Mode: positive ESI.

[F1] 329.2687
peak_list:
- [55.055, 73]
- [67.055, 311]
- [69.070, 179]
- [71.049, 75]
- [79.055, 95, "C6H7+"]
- [81.070, 623, "C6H9+"]
- [83.086, 131, "C6H11+"]
- [91.054, 64, "C7H7+"]
- [93.070, 199, "C7H9+"]
- [95.086, 732, "C7H11+"]
- [97.065, 66, "C6H9O+"]
- [97.101, 114, "C7H13+"]
- [105.070, 84, "C8H9+"]
- [107.086, 189, "C8H11+"]
- [109.101, 456, "C8H13+"]
- [119.086, 115, "C9H11+"]
- [121.101, 325]
- [123.117, 257, "C9H15+"]
- [131.086, 80]
- [133.101, 120]
- [135.117, 223]
- [137.133, 129, "C10H17+ (loss of C9H20O4)"]
- [145.101, 109]
- [147.117, 134]
- [149.133, 88, "C11H17+ (loss of C8H20O4)"]
- [151.112, 64, "C10H15O+ (loss of C9H22O3)"]
- [159.117, 105]
- [161.132, 152]
- [165.127, 94]
- [173.133, 81]
- [187.147, 73]
- [201.164, 63]
- [243.211, 129, "C18H27+ (loss of CH10O4)"]
- [261.222, 416, "C18H29O+ (loss of CH8O3)"]
- [279.232, 1000, "C18H31O2+ (loss of CH6O2)"]
- [297.241, 107]
Best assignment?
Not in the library, but it fragments like 8-hydroxy-8-(3-octyloxiran-2-yl)octanoic acid (CCCCCCCCC1OC1C(O)CCCCCCC(=O)O) offset by +14.0157 = +CH2. (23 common, 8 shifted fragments) Formula C19H36O4, [M+H]+. Suggests one more CH2 (methylated form or homolog). The scaffold is a hypothesis. It comes off at 6.3 min.

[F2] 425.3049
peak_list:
- [55.055, 235, "C4H7+"]
- [57.070, 177]
- [69.070, 1000, "C5H9+"]
- [81.070, 400, "C6H9+"]
- [83.086, 563, "C6H11+"]
- [93.070, 294, "C7H9+"]
- [95.086, 731, "C7H11+"]
- [97.101, 230]
- [105.070, 172, "C8H9+"]
- [107.086, 381, "C8H11+"]
- [109.101, 432, "C8H13+"]
- [121.101, 331]
- [123.117, 229, "C9H15+"]
- [133.101, 314]
- [135.117, 211]
- [145.101, 419]
- [147.117, 175]
- [149.133, 226, "C11H17+"]
- [159.117, 296]
- [161.133, 209]
- [163.148, 224, "C12H19+"]
- [171.117, 210]
- [173.096, 174]
- [175.112, 171, "C12H15O+"]
- [175.149, 202, "C13H19+"]
- [187.148, 172, "C14H19+"]
- [189.164, 174, "C14H21+"]
- [197.133, 207]
- [199.147, 220, "C15H19+"]
- [203.143, 166]
- [211.148, 181]
- [227.143, 171]
- [235.147, 139]
- [379.298, 227]
- [407.293, 290, "C28H39O2+ (loss of H2O)"]
- [407.337, 206]
Annotation?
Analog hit: enoxolone | CC1(C(=O)O)CCC2(C)CCC3(C)C(=CC(=O)C4C5(C)CCC(O)C(C)(C)C5CCC43C)C2C1 | [M+H-H2O]+ | delta -28.0313 | -C2H4. (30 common, 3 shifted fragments) Ion formula C28H41O3+. The link is tentative. It comes off at 7.0 min.

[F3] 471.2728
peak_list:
- [67.055, 38, "C5H7+"]
- [81.070, 70, "C6H9+"]
- [83.086, 34, "C6H11+"]
- [93.070, 30, "C7H9+"]
- [95.086, 119, "C7H11+"]
- [105.070, 53, "C8H9+"]
- [107.086, 89, "C8H11+"]
- [109.101, 90, "C8H13+"]
- [119.086, 96, "C9H11+"]
- [121.101, 78]
- [123.117, 31, "C9H15+"]
- [133.101, 92]
- [135.117, 73]
- [145.101, 49]
- [147.117, 73]
- [149.096, 33, "C10H13O+"]
- [149.133, 32, "C11H17+"]
- [161.132, 39]
- [163.148, 38, "C12H19+"]
- [165.092, 33, "C10H13O2+"]
- [173.132, 35]
- [175.148, 128, "C13H19+"]
- [187.037, 332, "C9H8NaO3+"]
- [187.149, 33, "C14H19+"]
- [189.164, 111, "C14H21+"]
- [191.179, 48, "C14H23+"]
- [201.164, 36, "C15H21+"]
- [217.158, 33, "C15H21O+"]
- [221.154, 42, "C14H21O2+"]
- [235.170, 66, "C15H23O2+"]
- [307.225, 625, "C17H32NaO3+ (loss of C9H8O3)"]
- [413.302, 45]
- [425.342, 36]
- [435.326, 30]
- [453.335, 59]
- [471.272, 1000, "C26H40NaO6+ (precursor)"]
Identity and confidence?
Likely formula C26H40O6 ([M+Na]+, ion C26H40NaO6+). Confidence 0.94. It comes off at 6.6 min.

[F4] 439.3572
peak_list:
- [52.958, 35]
- [83.086, 41, "C6H11+"]
- [86.002, 38]
- [95.085, 103, "C7H11+"]
- [107.086, 70, "C8H11+"]
- [109.101, 93, "C8H13+"]
- [119.085, 48, "C9H11+"]
- [121.101, 86]
- [135.117, 64]
- [147.116, 65]
- [161.133, 59]
- [175.149, 63, "C13H19+"]
- [177.164, 253, "C13H21+"]
- [201.164, 83, "C15H21+"]
- [219.174, 1000, "C15H23O+"]
- [233.190, 115, "C16H25O+"]
- [380.316, 56]
Annotation?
Composition C30H47O2+; not identified further. Class: Prenol lipids. Confidence 1.00. It comes off at 8.4 min.

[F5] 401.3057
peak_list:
- [57.034, 54]
- [81.070, 135, "C6H9+"]
- [85.065, 31]
- [93.070, 46, "C7H9+"]
- [95.086, 64, "C7H11+"]
- [105.070, 38, "C8H9+"]
- [107.086, 78, "C8H11+"]
- [109.102, 57, "C8H13+"]
- [113.096, 76]
- [119.086, 50, "C9H11+"]
- [121.101, 56]
- [123.116, 41, "C9H15+"]
- [131.086, 34]
- [133.101, 96]
- [135.117, 96]
- [145.102, 55]
- [147.117, 99]
- [149.133, 53, "C11H17+"]
- [157.101, 67]
- [159.118, 75]
- [161.132, 43]
- [171.117, 33]
- [173.133, 55]
- [175.112, 83, "C12H15O+"]
- [175.148, 52, "C13H19+"]
- [185.133, 37, "C14H17+"]
- [187.148, 43, "C14H19+"]
- [189.128, 35, "C13H17O+"]
- [189.164, 67, "C14H21+"]
- [197.132, 31, "C15H17+"]
- [201.164, 33, "C15H21+"]
- [211.148, 27, "C16H19+ (loss of C10H22O3)"]
- [347.273, 28, "C26H35+ (loss of 3 H2O)"]
- [365.285, 75, "C26H37O+ (loss of 2 H2O)"]
- [383.295, 115, "C26H39O2+ (loss of H2O)"]
- [401.306, 1000, "C26H41O3+ (precursor)"]
What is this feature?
Level 3: related to the [M+H]+ ion of 9-acetyl-17-hydroxy-10,14-dimethyl-20-oxahexacyclo[11.9.0.0<2,10>.0<4,9>.0<14, 19>.0<19,21>]docosane, CC(=O)C12CCCCC1CC1C3CC4OC45CC(O)CCC5(C)C3CCC12C, with +CH2 (+14.0157 Da). 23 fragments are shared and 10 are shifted. That gives C26H40O3 ([M+H]+). The link is tentative. It comes off at 6.4 min.

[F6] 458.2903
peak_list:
- [57.070, 958, "C4H9+"]
- [81.070, 119, "C6H9+"]
- [85.065, 83, "C5H9O+"]
- [95.086, 94, "C7H11+"]
- [105.070, 59, "C8H9+"]
- [107.086, 128, "C8H11+"]
- [109.101, 150, "C8H13+"]
- [118.065, 46, "C8H8N+"]
- [119.086, 148, "C9H11+"]
- [121.102, 59]
- [123.117, 51, "C9H15+"]
- [130.065, 107, "C9H8N+"]
- [133.101, 48]
- [135.117, 95]
- [145.101, 65]
- [147.117, 48]
- [149.132, 52, "C11H17+"]
- [155.086, 48, "C12H11+"]
- [159.117, 46]
- [160.076, 997, "C10H10NO+"]
- [175.147, 61]
- [185.095, 67, "C13H13O+"]
- [209.131, 45]
- [213.091, 52, "C14H13O2+"]
- [214.122, 123, "C14H16NO+"]
- [218.117, 58, "C13H16NO2+"]
- [232.133, 254, "C14H18NO2+"]
- [244.134, 86, "C15H18NO2+"]
- [268.206, 125, "C19H26N+ (loss of C8H14O5)"]
- [279.174, 224, "C20H23O+ (loss of C7H17NO4)"]
- [296.201, 1000, "C20H26NO+ (loss of C7H14O4)"]
- [297.185, 278, "C20H25O2+ (loss of C7H15NO3)"]
- [314.212, 209, "C20H28NO2+ (loss of C7H12O3)"]
- [356.222, 96, "C22H30NO3+ (loss of C5H10O2)"]
- [380.259, 322, "C25H34NO2+ (loss of C2H6O3)"]
- [440.361, 77]
Identity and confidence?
Composition C27H40NO5+; not identified further. Confidence 0.97. It comes off at 7.3 min.

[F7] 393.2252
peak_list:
- [109.026, 11]
- [119.010, 23]
- [135.005, 13]
- [135.078, 41, "C7H12NaO+"]
- [151.073, 52, "C7H12NaO2+"]
- [166.097, 11]
- [174.065, 12]
- [191.104, 18]
- [201.089, 18]
- [205.120, 121, "C11H18NaO2+ (loss of C9H16O4)"]
- [208.108, 27]
- [221.115, 49, "C11H18NaO3+ (loss of C9H16O3)"]
- [232.108, 15]
- [233.115, 1000, "C12H18NaO3+ (loss of C8H16O3)"]
- [235.130, 15]
- [248.102, 34]
- [249.109, 12]
- [251.125, 25]
- [261.110, 71, "C13H18NaO4+ (loss of C7H16O2)"]
- [261.146, 19]
- [275.199, 11]
- [277.142, 25]
- [279.121, 11]
- [293.136, 18]
- [303.193, 11]
- [305.136, 411, "C15H22NaO5+ (loss of C5H12O)"]
- [317.208, 110, "C18H30NaO3+ (loss of C2H4O3)"]
- [327.194, 22]
- [333.167, 32]
- [333.203, 159, "C18H30NaO4+ (loss of C2H4O2)"]
- [345.204, 615, "C19H30NaO4+ (loss of CH4O2)"]
- [347.183, 37]
- [359.219, 118]
- [361.199, 307, "C19H30NaO5+ (loss of CH4O)"]
- [375.214, 44, "C20H32NaO5+ (loss of H2O)"]
- [393.222, 80, "C20H34NaO6+ (precursor)"]
Best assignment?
Likely formula C20H34O6 ([M+Na]+, ion C20H34NaO6+). Confidence 0.99. It comes off at 6.5 min.

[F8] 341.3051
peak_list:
- [55.055, 260, "C4H7+"]
- [57.070, 587, "C4H9+"]
- [69.070, 887, "C5H9+"]
- [71.086, 583, "C5H11+"]
- [81.070, 508, "C6H9+"]
- [83.086, 1000, "C6H11+"]
- [85.101, 339, "C6H13+"]
- [93.070, 250, "C7H9+"]
- [95.086, 789, "C7H11+"]
- [97.065, 168, "C6H9O+"]
- [97.101, 833, "C7H13+"]
- [105.070, 235, "C8H9+"]
- [107.085, 306, "C8H11+"]
- [109.101, 542, "C8H13+"]
- [111.080, 155, "C7H11O+"]
- [111.117, 465, "C8H15+"]
- [119.086, 364, "C9H11+"]
- [121.101, 384]
- [123.117, 264, "C9H15+"]
- [125.133, 193, "C9H17+"]
- [133.101, 291]
- [135.117, 374]
- [147.117, 324]
- [149.132, 320, "C11H17+ (loss of C10H24O3)"]
- [151.112, 185, "C10H15O+ (loss of C11H26O2)"]
- [161.133, 404]
- [163.149, 219, "C12H19+ (loss of C9H22O3)"]
- [165.128, 347, "C11H17O+ (loss of C10H24O2)"]
- [175.148, 194, "C13H19+ (loss of C8H22O3)"]
- [179.143, 246, "C12H19O+ (loss of C9H22O2)"]
- [189.164, 176]
- [191.179, 161]
- [283.242, 214]
- [287.274, 173]
- [305.284, 172]
- [323.274, 220]
Which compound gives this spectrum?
Level 3: related to the [M+H]+ ion of Methyl 12-hydroxyoctadecanoate, CCCCCCC(O)CCCCCCCCCCC(=O)OC, with +C2H2 (+26.0157 Da). (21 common, 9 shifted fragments) Ion C21H41O3+, neutral C21H40O3. Probably C2H2 more (two carbons and a double bond); the site is not known. Treat the relationship as a lead only. It comes off at 7.3 min.

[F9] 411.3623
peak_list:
- [67.055, 85, "C5H7+"]
- [69.070, 245, "C5H9+"]
- [81.070, 301, "C6H9+"]
- [83.086, 130, "C6H11+"]
- [93.070, 211, "C7H9+"]
- [95.086, 1000, "C7H11+"]
- [105.070, 110, "C8H9+"]
- [107.086, 538, "C8H11+"]
- [109.101, 438, "C8H13+"]
- [119.086, 241, "C9H11+"]
- [121.101, 540]
- [123.117, 178, "C9H15+"]
- [133.101, 167]
- [135.117, 301]
- [147.117, 191]
- [149.133, 497, "C11H17+"]
- [161.133, 230]
- [163.148, 967, "C12H19+"]
- [173.133, 81]
- [175.148, 246, "C13H19+"]
- [177.164, 322, "C13H21+"]
- [179.143, 123]
- [187.148, 168, "C14H19+"]
- [189.164, 379, "C14H21+"]
- [191.180, 204, "C14H23+"]
- [201.164, 93, "C15H21+"]
- [203.180, 383, "C15H23+"]
- [205.196, 75, "C15H25+"]
- [207.174, 74, "C14H23O+"]
- [215.180, 78, "C16H23+ (loss of C13H24O)"]
- [217.195, 80, "C16H25+ (loss of C13H22O)"]
- [231.211, 212, "C17H27+ (loss of C12H20O)"]
- [297.259, 115]
- [315.269, 74]
- [393.358, 94]
- [411.363, 891, "C29H47O+ (precursor)"]
Best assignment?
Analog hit: Katonic acid methyl ester | COC(=O)C1(C)CCC2(C)CCC3(C)C(=CCC4C5(C)CCC(O)C(C)(C)C5CCC43C)C2C1 | [M+H-H2O]+ | delta -42.0106 | -C2H2O. 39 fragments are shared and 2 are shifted. That gives C29H47O+. It comes off at 7.7 min.

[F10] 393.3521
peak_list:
- [69.070, 86, "C5H9+"]
- [81.070, 258, "C6H9+"]
- [83.086, 92, "C6H11+"]
- [93.070, 109, "C7H9+"]
- [95.086, 532, "C7H11+"]
- [97.101, 80, "C7H13+"]
- [105.070, 98, "C8H9+"]
- [107.086, 269, "C8H11+"]
- [109.101, 352, "C8H13+"]
- [119.086, 373, "C9H11+"]
- [121.101, 263]
- [123.117, 148, "C9H15+"]
- [133.101, 197]
- [135.117, 232]
- [137.133, 77, "C10H17+"]
- [145.101, 220]
- [147.117, 190]
- [149.133, 176, "C11H17+"]
- [155.011, 89]
- [159.117, 323]
- [161.133, 233]
- [163.148, 226, "C12H19+"]
- [173.133, 254]
- [175.149, 149, "C13H19+"]
- [177.164, 192, "C13H21+"]
- [187.148, 244, "C14H19+"]
- [189.164, 281, "C14H21+"]
- [191.180, 103, "C14H23+"]
- [201.164, 200, "C15H21+ (loss of C14H24)"]
- [203.180, 249, "C15H23+ (loss of C14H22)"]
- [215.180, 146, "C16H23+ (loss of C13H22)"]
- [217.196, 135, "C16H25+ (loss of C13H20)"]
- [229.196, 97, "C17H25+ (loss of C12H20)"]
- [231.212, 82, "C17H27+ (loss of C12H18)"]
- [255.211, 79, "C19H27+ (loss of C10H18)"]
- [393.353, 1000, "C29H45+ (precursor)"]
Which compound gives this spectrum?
Composition C29H45+; not identified further. Confidence 1.00. It comes off at 6.6 min.

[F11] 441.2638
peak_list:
- [57.070, 899, "C4H9+"]
- [69.070, 498, "C5H9+"]
- [81.070, 546, "C6H9+"]
- [83.086, 341, "C6H11+"]
- [93.070, 207, "C7H9+"]
- [95.086, 752, "C7H11+"]
- [97.101, 168, "C7H13+"]
- [105.070, 250, "C8H9+"]
- [107.086, 568, "C8H11+"]
- [109.101, 705, "C8H13+"]
- [119.085, 340, "C9H11+"]
- [121.101, 642]
- [123.117, 363, "C9H15+"]
- [133.101, 384]
- [135.117, 600]
- [137.133, 238, "C10H17+"]
- [145.101, 281]
- [147.117, 365]
- [149.132, 526, "C11H17+"]
- [157.101, 157]
- [159.117, 370]
- [161.133, 394]
- [163.148, 257, "C12H19+"]
- [175.112, 157, "C12H15O+"]
- [175.148, 298, "C13H19+"]
- [187.148, 275, "C14H19+"]
- [189.164, 303, "C14H21+"]
- [191.179, 1000, "C14H23+"]
- [197.133, 165, "C15H17+"]
- [201.164, 174, "C15H21+"]
- [203.180, 253, "C15H23+"]
- [215.179, 229, "C16H23+"]
- [217.195, 167, "C16H25+"]
- [279.174, 419, "C20H23O+ (loss of C7H14O4)"]
- [297.185, 310, "C20H25O2+ (loss of C7H12O3)"]
- [423.366, 183]
What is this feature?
Ion formula probably C27H37O5+. Confidence 0.85. It comes off at 7.3 min.

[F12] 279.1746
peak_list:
- [55.055, 92, "C4H7+"]
- [67.055, 611, "C5H7+"]
- [69.070, 221, "C5H9+"]
- [71.050, 76, "C4H7O+"]
- [79.054, 152, "C6H7+"]
- [81.070, 942, "C6H9+ (loss of C14H14O)"]
- [83.086, 142, "C6H11+ (loss of C14H12O)"]
- [85.065, 61, "C5H9O+ (loss of C15H14)"]
- [91.054, 81, "C7H7+ (loss of C13H16O)"]
- [93.070, 289, "C7H9+ (loss of C13H14O)"]
- [95.086, 1000, "C7H11+ (loss of C13H12O)"]
- [97.065, 96, "C6H9O+ (loss of C14H14)"]
- [97.101, 117, "C7H13+ (loss of C13H10O)"]
- [105.070, 109, "C8H9+ (loss of C12H14O)"]
- [107.086, 254, "C8H11+ (loss of C12H12O)"]
- [109.101, 571, "C8H13+ (loss of C12H10O)"]
- [119.086, 124, "C9H11+ (loss of C11H12O)"]
- [121.101, 349]
- [123.117, 256, "C9H15+ (loss of C11H8O)"]
- [131.086, 93]
- [133.101, 129]
- [135.117, 253]
- [137.133, 123, "C10H17+ (loss of C10H6O)"]
- [145.101, 94]
- [147.117, 151]
- [149.133, 124, "C11H17+ (loss of C9H6O)"]
- [159.117, 82]
- [161.133, 136]
- [173.132, 91]
- [181.101, 68, "C14H13+ (loss of C6H10O)"]
- [195.117, 81, "C15H15+ (loss of C5H8O)"]
- [209.096, 59, "C15H13O+ (loss of C5H10)"]
- [243.211, 127]
- [261.165, 64, "C20H21+ (loss of H2O)"]
- [261.222, 338]
- [279.175, 740, "C20H23O+ (precursor)"]
What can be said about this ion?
Composition C20H23O+; not identified further. Confidence 1.00. It comes off at 6.2 min.

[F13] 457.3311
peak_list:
- [57.071, 160]
- [69.070, 323, "C5H9+"]
- [71.086, 193]
- [81.070, 468, "C6H9+"]
- [83.086, 204, "C6H11+"]
- [93.070, 216, "C7H9+"]
- [95.086, 844, "C7H11+"]
- [97.101, 193, "C7H13+"]
- [105.070, 195, "C8H9+"]
- [107.086, 420, "C8H11+"]
- [109.065, 329]
- [109.101, 519, "C8H13+"]
- [119.086, 275, "C9H11+"]
- [121.101, 449]
- [123.117, 303, "C9H15+"]
- [133.101, 307]
- [135.044, 1000]
- [135.117, 514]
- [147.117, 344]
- [149.133, 321, "C11H17+"]
- [153.055, 264]
- [161.133, 247]
- [163.148, 368, "C12H19+"]
- [175.148, 271, "C13H19+"]
- [177.164, 160, "C13H21+"]
- [189.164, 816, "C14H21+"]
- [191.179, 866, "C14H23+"]
- [201.164, 183, "C15H21+"]
- [203.180, 977, "C15H23+"]
- [205.195, 171, "C15H25+"]
- [231.211, 181, "C17H27+"]
- [235.169, 236, "C15H23O2+"]
- [249.185, 225, "C16H25O2+"]
- [393.133, 365]
- [411.368, 234]
- [439.359, 236]
What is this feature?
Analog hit: Ursolic acid 3-acetate | CC(=O)OC1CCC2(C)C(CCC3(C)C2CC=C2C4C(C)C(C)CCC4(C(=O)O)CCC23C)C1(C)C | [M+H]+ | delta -42.0470 | -C3H6. 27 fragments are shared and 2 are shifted. Ion C29H45O4+, neutral C29H44O4. The link is tentative. It comes off at 7.6 min.

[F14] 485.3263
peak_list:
- [69.070, 59, "C5H9+"]
- [81.070, 96, "C6H9+"]
- [83.086, 53, "C6H11+"]
- [93.070, 114, "C7H9+"]
- [95.086, 115, "C7H11+"]
- [105.070, 82, "C8H9+"]
- [107.086, 170, "C8H11+"]
- [109.101, 88, "C8H13+"]
- [119.085, 151, "C9H11+"]
- [121.101, 103]
- [131.086, 50]
- [133.101, 72]
- [135.117, 72]
- [145.101, 106]
- [147.117, 87]
- [149.133, 81, "C11H17+"]
- [157.102, 71]
- [159.118, 136]
- [161.133, 71]
- [173.133, 117]
- [175.148, 98, "C13H19+"]
- [185.133, 107, "C14H17+"]
- [187.148, 173, "C14H19+"]
- [189.164, 97, "C14H21+"]
- [191.144, 50, "C13H19O+"]
- [199.148, 101, "C15H19+"]
- [203.143, 113, "C14H19O+"]
- [213.164, 58, "C16H21+"]
- [231.175, 51, "C16H23O+"]
- [233.155, 52]
- [321.204, 384]
- [421.310, 76, "C29H41O2+ (loss of CH2O2 + H2O)"]
- [439.322, 56, "C29H43O3+ (loss of CH2O2)"]
- [449.308, 66]
- [467.317, 699, "C30H43O4+ (loss of H2O)"]
- [485.326, 1000, "C30H45O5+ (precursor)"]
What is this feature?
Likely formula C30H44O5 ([M+H]+, ion C30H45O5+). Confidence 0.90. It comes off at 6.4 min.
Possible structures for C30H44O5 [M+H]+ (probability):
0.07 CC1(C(=O)O)CCC2(C)CCC3(C)C(=CC(=O)C4C5(C)CCC(=O)OC(C)(C)C5CCC43C)C2C1
0.04 CC1(C(=O)O)CCC2(C)CCC3(C)C(=CC(=O)C4C5(C)C(O)C6OC6C(C)(C)C5CCC43C)C2C1
0.89 none of these

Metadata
Source given for the study: environmental samples
Acquired on: Q Exactive
This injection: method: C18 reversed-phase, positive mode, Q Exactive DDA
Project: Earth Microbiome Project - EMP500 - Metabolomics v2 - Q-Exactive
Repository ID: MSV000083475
